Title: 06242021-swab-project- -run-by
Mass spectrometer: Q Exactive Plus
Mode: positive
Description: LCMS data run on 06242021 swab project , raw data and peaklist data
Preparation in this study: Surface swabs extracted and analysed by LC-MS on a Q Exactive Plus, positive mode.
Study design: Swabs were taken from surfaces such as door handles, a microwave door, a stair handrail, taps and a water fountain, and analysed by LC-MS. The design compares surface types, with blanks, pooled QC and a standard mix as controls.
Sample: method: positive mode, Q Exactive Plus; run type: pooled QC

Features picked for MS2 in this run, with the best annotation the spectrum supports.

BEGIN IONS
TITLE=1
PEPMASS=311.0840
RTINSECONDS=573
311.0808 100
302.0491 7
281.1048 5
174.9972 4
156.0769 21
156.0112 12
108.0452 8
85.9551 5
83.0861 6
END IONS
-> No confident match or formula.

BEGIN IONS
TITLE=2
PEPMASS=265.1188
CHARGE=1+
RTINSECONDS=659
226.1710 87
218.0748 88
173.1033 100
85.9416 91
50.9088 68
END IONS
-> No confident match or formula.

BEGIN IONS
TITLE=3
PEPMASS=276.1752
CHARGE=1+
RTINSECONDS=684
276.1750 100 C20H22N+ (precursor)
231.1162 9 C18H15+ (C2H7N lost)
216.0937 10 C17H12+•
193.1003 7
129.8481 5
66.8974 6
58.0660 13 C3H8N+
END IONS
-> Ion C20H22N+, likely [M+H]+ of C20H21N; structure open.
Chance of each structure for C20H21N [M+H]+: 0.29 cyclobenzaprine, CN(C)CCC=C1c2ccccc2C=Cc2ccccc21; 0.71 not listed

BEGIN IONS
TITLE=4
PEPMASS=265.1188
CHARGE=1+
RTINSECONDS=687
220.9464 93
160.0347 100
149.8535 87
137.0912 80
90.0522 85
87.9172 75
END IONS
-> No confident match or formula.

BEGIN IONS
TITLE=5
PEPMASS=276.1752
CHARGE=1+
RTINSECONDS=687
276.1749 100 C20H22N+ (precursor)
252.9017 7
231.1169 13 C18H15+ (C2H7N lost)
216.0941 13 C17H12+•
215.0849 8
205.1012 7 C16H13+ (C4H9N lost)
191.0862 8 C15H11+ (C5H11N lost)
134.0603 5
84.0812 7 C5H10N+
71.0832 5
56.0563 6
END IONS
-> Ion formula C20H22N+; adduct and structure open.
